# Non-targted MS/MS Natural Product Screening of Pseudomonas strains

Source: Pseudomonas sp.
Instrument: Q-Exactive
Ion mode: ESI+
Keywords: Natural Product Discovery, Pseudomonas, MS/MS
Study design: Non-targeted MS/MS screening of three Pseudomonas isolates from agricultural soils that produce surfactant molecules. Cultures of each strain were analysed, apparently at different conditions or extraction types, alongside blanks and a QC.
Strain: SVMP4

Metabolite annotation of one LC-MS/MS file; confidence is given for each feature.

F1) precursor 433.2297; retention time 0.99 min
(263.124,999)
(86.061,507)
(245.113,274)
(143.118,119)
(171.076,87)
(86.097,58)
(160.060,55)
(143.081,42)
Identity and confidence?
Fragment formulas: 263.124 C10H19N2O6+, 86.061 C4H8NO+. Ion C18H33N4O8+, likely [M+H]+ of C18H32N4O8; structure open. Class: Carboxylic acids and derivatives.

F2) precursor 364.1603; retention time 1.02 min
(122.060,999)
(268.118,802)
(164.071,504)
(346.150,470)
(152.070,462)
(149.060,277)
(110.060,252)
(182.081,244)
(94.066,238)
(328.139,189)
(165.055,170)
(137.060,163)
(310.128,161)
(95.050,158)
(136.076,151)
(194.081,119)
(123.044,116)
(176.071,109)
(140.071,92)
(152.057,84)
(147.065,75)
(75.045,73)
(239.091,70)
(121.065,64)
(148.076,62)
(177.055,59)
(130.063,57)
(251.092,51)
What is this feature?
Fragment formulas: 268.118 C13H18NO5+, 164.071 C9H10NO2+, 122.060 C7H8NO+. The ion is C15H26NO9+.

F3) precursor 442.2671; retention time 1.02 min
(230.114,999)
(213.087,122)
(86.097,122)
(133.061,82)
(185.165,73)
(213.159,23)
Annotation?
Fragments: 230.114 C9H16N3O4+, 213.087 C9H13N2O4+, 185.165 C10H21N2O+, 133.061 C4H9N2O3+, 86.097 C5H12N+. Ion C20H36N5O6+, likely [M+H]+ of C20H35N5O6; structure open.
Chance of each structure for C20H35N5O6 [M+H]+: 0.10 CCC(C)C(N)C(=O)NC(C(=O)N1CCCC1C(=O)NC(CC(N)=O)C(=O)O)C(C)C (in silico); 0.07 CC(C)CC(N)C(=O)NC(C(=O)N1CCCC1C(=O)NC(CC(N)=O)C(=O)O)C(C)C (in silico); 0.83 other

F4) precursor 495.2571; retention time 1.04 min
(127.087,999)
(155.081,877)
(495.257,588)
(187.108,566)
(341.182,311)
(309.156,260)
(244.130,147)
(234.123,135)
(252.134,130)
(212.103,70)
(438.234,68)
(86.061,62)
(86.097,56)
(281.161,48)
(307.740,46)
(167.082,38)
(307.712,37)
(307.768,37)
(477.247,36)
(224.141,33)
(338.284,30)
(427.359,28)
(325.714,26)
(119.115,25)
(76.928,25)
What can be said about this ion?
Fragment formulas: 187.108 C8H15N2O3+, 155.081 C7H11N2O2+, 127.087 C6H11N2O+. Ion C22H35N6O7+, likely [M+H]+ of C22H34N6O7; structure open.
Chance of each structure for C22H34N6O7 [M+H]+: 0.20 CC(NC(=O)C1CCCN1C(=O)CNC(=O)C1CCCN1C(=O)C1CCCN1C(=O)CN)C(=O)O (in silico); 0.80 other

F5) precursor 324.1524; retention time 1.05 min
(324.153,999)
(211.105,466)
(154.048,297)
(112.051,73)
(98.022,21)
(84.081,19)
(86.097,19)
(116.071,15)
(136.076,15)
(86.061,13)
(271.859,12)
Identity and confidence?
Ion C13H23N3NaO5+, likely [M+Na]+ of C13H23N3O5; structure open. Class: Carboxylic acids and derivatives.
Chance of each structure for C13H23N3O5 [M+Na]+: 0.14 CC(C)CC(NC(=O)CN)C(=O)N1CC(O)CC1C(=O)O; 0.05 CCC(C)C(NC(=O)CN)C(=O)N1CC(O)CC1C(=O)O (in silico); 0.81 other

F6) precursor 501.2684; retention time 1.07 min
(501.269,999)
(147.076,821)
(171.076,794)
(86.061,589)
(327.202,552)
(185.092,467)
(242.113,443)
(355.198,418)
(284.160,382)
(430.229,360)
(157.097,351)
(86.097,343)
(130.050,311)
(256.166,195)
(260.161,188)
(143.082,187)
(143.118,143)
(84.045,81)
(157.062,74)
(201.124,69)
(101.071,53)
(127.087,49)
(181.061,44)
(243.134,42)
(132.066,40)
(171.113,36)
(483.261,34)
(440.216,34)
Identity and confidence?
Main product ions: 185.092 C8H13N2O3+, 171.076 C7H11N2O3+, 147.076 C5H11N2O3+, 86.061 C4H8NO+. Ion C21H37N6O8+, likely [M+H]+ of C21H36N6O8; structure open.

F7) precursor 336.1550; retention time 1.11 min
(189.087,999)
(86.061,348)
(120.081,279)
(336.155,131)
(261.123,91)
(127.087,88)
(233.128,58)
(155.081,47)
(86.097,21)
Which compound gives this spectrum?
Peaks explained: 189.087 C7H13N2O4+, 86.061 C4H8NO+. Ion C16H22N3O5+, likely [M+H]+ of C16H21N3O5; structure open.
Chance of each structure for C16H21N3O5 [M+H]+: 0.22 NC(Cc1ccccc1)C(=O)N1CC(O)CC1C(=O)NCC(=O)O (in silico); 0.78 other

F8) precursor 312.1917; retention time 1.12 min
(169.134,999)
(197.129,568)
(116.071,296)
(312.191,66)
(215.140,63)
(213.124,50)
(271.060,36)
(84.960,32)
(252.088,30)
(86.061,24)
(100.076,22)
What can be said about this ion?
Main product ions: 197.129 C10H17N2O2+, 169.134 C9H17N2O+. Ion C15H26N3O4+, likely [M+H]+ of C15H25N3O4; structure open.
Chance of each structure for C15H25N3O4 [M+H]+: 0.48 Pro-Val-Pro, CC(C)C(NC(=O)C1CCCN1)C(=O)N1CCCC1C(=O)O; 0.11 Val-pro-pro, CC(C)C(N)C(=O)N1CCCC1C(=O)N1CCCC1C(=O)O; 0.41 other

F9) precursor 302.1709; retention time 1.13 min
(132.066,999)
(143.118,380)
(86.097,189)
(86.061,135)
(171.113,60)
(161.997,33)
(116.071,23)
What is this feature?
Ion C13H24N3O5+, likely [M+H]+ of C13H23N3O5; structure open.
Chance of each structure for C13H23N3O5 [M+H]+: 0.27 CC(C)CC(NC(=O)CN)C(=O)N1CC(O)CC1C(=O)O; 0.06 CCC(C)C(NC(=O)CN)C(=O)N1CC(O)CC1C(=O)O (in silico); 0.67 other

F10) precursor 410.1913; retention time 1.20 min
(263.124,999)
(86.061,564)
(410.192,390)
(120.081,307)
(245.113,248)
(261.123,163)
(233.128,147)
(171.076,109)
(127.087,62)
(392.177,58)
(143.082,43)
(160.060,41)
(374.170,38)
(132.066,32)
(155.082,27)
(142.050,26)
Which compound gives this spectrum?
Assigned ions: 263.124 C10H19N2O6+, 261.123 C14H17N2O3+, 245.113 C10H17N2O5+, 233.128 C13H17N2O2+, 120.081 C8H10N+, 86.061 C4H8NO+. Ion C19H28N3O7+, likely [M+H]+ of C19H27N3O7; structure open.
Chance of each structure for C19H27N3O7 [M+H]+: 0.15 NC(Cc1ccccc1)C(=O)N1CC(O)CC1C(=O)NCC(=O)OCC(O)CO (in silico); 0.04 NC(Cc1ccccc1)C(=O)N1CCC(O)C1C(=O)NCC(=O)OCC(O)CO (in silico); 0.81 other

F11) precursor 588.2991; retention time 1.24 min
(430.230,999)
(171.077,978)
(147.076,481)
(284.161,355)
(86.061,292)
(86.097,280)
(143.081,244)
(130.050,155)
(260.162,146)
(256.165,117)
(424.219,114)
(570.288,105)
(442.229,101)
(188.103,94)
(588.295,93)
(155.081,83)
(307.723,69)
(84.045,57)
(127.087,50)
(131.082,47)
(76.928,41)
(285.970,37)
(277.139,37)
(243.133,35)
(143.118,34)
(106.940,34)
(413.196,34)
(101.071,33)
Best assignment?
Assigned ions: 430.230 C18H32N5O7+, 284.161 C13H22N3O4+, 171.077 C7H11N2O3+, 147.076 C5H11N2O3+. Ion C24H42N7O10+, likely [M+H]+ of C24H41N7O10; structure open.

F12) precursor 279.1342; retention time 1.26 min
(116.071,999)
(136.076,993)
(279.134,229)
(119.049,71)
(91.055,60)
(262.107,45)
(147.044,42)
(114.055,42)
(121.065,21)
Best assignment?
Characteristic ions: 136.076 tyrosine immonium, 91.055 benzyl/tropylium. C14H18N2O4, seen as [M+H]+. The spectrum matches tyrosyl-proline, NC(Cc1ccc(O)cc1)C(=O)N1CCCC1C(=O)O (MSI level 2).
